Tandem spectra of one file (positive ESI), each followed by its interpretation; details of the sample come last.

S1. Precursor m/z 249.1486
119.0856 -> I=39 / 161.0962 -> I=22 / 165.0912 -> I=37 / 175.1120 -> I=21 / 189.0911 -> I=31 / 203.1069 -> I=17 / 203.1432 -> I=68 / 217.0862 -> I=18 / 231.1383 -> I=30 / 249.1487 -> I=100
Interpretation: Likely formula C15H20O3 ([M+H]+, ion C15H21O3+). RT = 16.1 min.
Peak assignments: 249.1487: precursor | 231.1383: C15H19O2+ (H2O lost) | 203.1432: C14H19O+ (CH2O2 lost) | 203.1069: C13H15O2+ (C2H6O lost) | 189.0911: C12H13O2+ (C3H8O lost) | 175.1120: C12H15O+ (C3H6O2 lost) | 165.0912: C10H13O2+ (C5H8O lost) | 161.0962: C11H13O+ (C4H8O2 lost) | 119.0856: C9H11+

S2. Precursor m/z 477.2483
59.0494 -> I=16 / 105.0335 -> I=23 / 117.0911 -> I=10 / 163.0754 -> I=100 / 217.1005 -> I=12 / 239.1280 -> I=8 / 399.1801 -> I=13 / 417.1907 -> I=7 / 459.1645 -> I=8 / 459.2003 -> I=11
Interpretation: Ion formula C26H37O8+; adduct and structure open. RT = 16.1 min.
Peak assignments: 417.1907: C23H29O7+ (C3H8O lost) | 399.1801: C23H27O6+ (C3H10O2 lost) | 239.1280: C13H19O4+ | 217.1005: C17H13+ | 163.0754: C10H11O2+ | 117.0911: C6H13O2+ | 105.0335: C7H5O+ | 59.0494: C3H7O+

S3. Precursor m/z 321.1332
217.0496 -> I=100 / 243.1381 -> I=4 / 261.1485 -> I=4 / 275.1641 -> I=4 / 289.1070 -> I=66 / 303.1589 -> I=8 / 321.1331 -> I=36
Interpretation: Likely formula C17H20O6 ([M+H]+, ion C17H21O6+). RT = 16.1 min.
Peak assignments: 321.1331: precursor | 289.1070: C16H17O5+ (CH4O lost) | 243.1381: C16H19O2+ (CH2O4 lost) | 217.0496: C12H9O4+

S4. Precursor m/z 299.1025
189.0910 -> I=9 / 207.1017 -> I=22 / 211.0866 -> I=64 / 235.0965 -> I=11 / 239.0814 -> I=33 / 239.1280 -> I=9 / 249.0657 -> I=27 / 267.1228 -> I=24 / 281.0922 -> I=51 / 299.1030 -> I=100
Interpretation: Likely formula C16H14N2O4 ([M+H]+, ion C16H15N2O4+). Likely class: Harmala alkaloids. RT = 16.1 min.
Peak assignments: 299.1030: precursor | 281.0922: C16H13N2O3+ (H2O lost) | 249.0657: C15H9N2O2+ (CH6O2 lost) | 239.0814: C14H11N2O2+ (C2H4O2 lost) | 211.0866: C13H11N2O+ (C3H4O3 lost) | 189.0910: C12H13O2+
Chance of each structure for C16H14N2O4 [M+H]+: COC(=O)C(O)CC(=O)c1nccc2c1[nH]c1ccccc12 (in silico) 15% | other 85%

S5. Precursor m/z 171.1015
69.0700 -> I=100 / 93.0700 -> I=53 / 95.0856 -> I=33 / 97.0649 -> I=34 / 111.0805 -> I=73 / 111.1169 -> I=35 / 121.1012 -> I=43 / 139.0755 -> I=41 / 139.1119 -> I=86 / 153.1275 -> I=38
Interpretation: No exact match. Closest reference: Allyl hexanoate, C=CCOC(=O)CCCCC ([M+H]+ 157.1223), shifted by +13.9793 (+O -H2). So [M+H]+ of C9H14O3. The scaffold is a hypothesis. RT = 16.1 min.
Peak assignments: 139.0755: C8H11O2+ (CH4O lost) | 111.0805: C7H11O+ (C2H4O2 lost) | 97.0649: C6H9O+ (C3H6O2 lost) | 95.0856: C7H11+ (C2H4O3 lost) | 93.0700: C7H9+ (C2H6O3 lost) | 69.0700: C5H9+

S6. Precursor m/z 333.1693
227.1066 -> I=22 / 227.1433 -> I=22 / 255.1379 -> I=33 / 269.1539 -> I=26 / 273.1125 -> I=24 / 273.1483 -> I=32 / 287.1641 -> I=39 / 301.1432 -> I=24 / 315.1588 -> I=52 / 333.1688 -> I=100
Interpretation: Ion formula C19H25O5+; adduct and structure open. RT = 16.1 min.
Peak assignments: 333.1688: precursor | 315.1588: C19H23O4+ (H2O lost) | 301.1432: C18H21O4+ (CH4O lost) | 287.1641: C18H23O3+ (CH2O2 lost) | 273.1483: C17H21O3+ (C2H4O2 lost) | 273.1125: C16H17O4+ (C3H8O lost) | 269.1539: C18H21O2+ (CH2O2 + H2O lost) | 255.1379: C17H19O2+ (C2H6O3 lost) | 227.1433: C16H19O+ | 227.1066: C15H15O2+

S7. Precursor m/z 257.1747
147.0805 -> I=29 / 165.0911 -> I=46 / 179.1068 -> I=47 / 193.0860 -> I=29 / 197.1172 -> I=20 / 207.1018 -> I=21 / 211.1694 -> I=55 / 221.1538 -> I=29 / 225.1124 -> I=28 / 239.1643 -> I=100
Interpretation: Likely formula C14H24O4 ([M+H]+, ion C14H25O4+). RT = 16.2 min.
Peak assignments: 239.1643: C14H23O3+ (H2O lost) | 221.1538: C14H21O2+ (2 H2O lost) | 211.1694: C13H23O2+ (CH2O2 lost) | 197.1172: C11H17O3+ (C3H8O lost) | 179.1068: C11H15O2+ (C3H10O2 lost)

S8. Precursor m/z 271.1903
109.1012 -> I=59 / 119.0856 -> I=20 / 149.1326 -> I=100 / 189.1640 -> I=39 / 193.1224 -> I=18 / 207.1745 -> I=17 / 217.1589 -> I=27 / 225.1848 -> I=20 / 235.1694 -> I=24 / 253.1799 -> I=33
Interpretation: Likely formula C15H26O4 ([M+H]+, ion C15H27O4+). RT = 16.2 min.
Peak assignments: 253.1799: C15H25O3+ (H2O lost) | 235.1694: C15H23O2+ (2 H2O lost) | 225.1848: C14H25O2+ (CH2O2 lost) | 217.1589: C15H21O+ (3 H2O lost) | 207.1745: C14H23O+ (CH2O2 + H2O lost) | 193.1224: C12H17O2+ (C3H10O2 lost) | 189.1640: C14H21+ (CH6O4 lost) | 149.1326: C11H17+ | 119.0856: C9H11+ | 109.1012: C8H13+

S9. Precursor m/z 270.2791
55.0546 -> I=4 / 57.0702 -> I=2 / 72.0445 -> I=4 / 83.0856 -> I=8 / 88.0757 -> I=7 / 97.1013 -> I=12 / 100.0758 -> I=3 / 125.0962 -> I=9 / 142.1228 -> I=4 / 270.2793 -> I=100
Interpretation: Likely formula C17H35NO ([M+H]+, ion C17H36NO+). RT = 16.2 min.
Peak assignments: 270.2793: precursor | 142.1228: C8H16NO+ | 125.0962: C8H13O+ | 100.0758: C5H10NO+ | 97.1013: C7H13+ | 88.0757: C4H10NO+ | 83.0856: C6H11+ | 72.0445: C3H6NO+ | 57.0702: C4H9+ | 55.0546: C4H7+

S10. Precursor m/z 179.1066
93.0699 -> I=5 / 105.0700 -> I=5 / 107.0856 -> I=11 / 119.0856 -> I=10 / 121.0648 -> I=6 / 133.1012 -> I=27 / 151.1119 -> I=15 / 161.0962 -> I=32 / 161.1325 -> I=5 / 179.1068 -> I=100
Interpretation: Ion formula C11H15O2+; adduct and structure open. RT = 16.2 min.
Peak assignments: 179.1068: precursor | 161.0962: C11H13O+ (H2O lost) | 151.1119: C10H15O+ (CO lost) | 133.1012: C10H13+ (CH2O2 lost) | 121.0648: C8H9O+ (C3H6O lost) | 119.0856: C9H11+ (C2H4O2 lost) | 107.0856: C8H11+ (C3H4O2 lost) | 105.0700: C8H9+ (C3H6O2 lost) | 93.0699: C7H9+ (C4H6O2 lost)

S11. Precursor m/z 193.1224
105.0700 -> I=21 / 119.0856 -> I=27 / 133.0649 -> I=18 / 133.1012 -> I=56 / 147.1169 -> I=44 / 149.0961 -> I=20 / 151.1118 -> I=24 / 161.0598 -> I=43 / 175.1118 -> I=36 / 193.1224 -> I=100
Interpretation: Ion formula C12H17O2+; adduct and structure open. RT = 16.2 min.
Peak assignments: 193.1224: precursor | 175.1118: C12H15O+ (H2O lost) | 151.1118: C10H15O+ (C2H2O lost) | 149.0961: C10H13O+ (C2H4O lost) | 147.1169: C11H15+ (CH2O2 lost) | 133.1012: C10H13+ (C2H4O2 lost) | 133.0649: C9H9O+ (C3H8O lost) | 119.0856: C9H11+ (C3H6O2 lost) | 105.0700: C8H9+ (C4H8O2 lost)
Chance of each structure for C12H18O3 [M+H-H2O]+: Jasmonic acid, CCC=CCC1C(=O)CCC1CC(=O)O 14% | other 86%

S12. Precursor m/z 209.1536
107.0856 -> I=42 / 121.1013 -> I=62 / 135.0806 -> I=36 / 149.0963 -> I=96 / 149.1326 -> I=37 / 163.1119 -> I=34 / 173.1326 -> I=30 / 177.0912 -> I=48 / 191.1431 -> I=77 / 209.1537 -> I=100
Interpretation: Ion formula C13H21O2+; adduct and structure open. RT = 16.2 min.
Peak assignments: 209.1537: precursor | 191.1431: C13H19O+ (H2O lost) | 173.1326: C13H17+ (2 H2O lost) | 163.1119: C11H15O+ (C2H6O lost) | 149.1326: C11H17+ (C2H4O2 lost) | 149.0963: C10H13O+ (C3H8O lost) | 135.0806: C9H11O+ (C4H10O lost) | 121.1013: C9H13+ (C4H8O2 lost) | 107.0856: C8H11+

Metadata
Listed for the study as a whole: Synechococcus, environmental samples
Acquired on: Q Exactive HF
Preparation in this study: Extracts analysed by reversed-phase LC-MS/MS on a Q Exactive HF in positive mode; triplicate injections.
Sample metadata: method: positive mode LC-MS/MS, Q Exactive HF; material: marine dissolved organic matter
Data set: DOM Interlab-LCMS 2021 - Lab24
Accession: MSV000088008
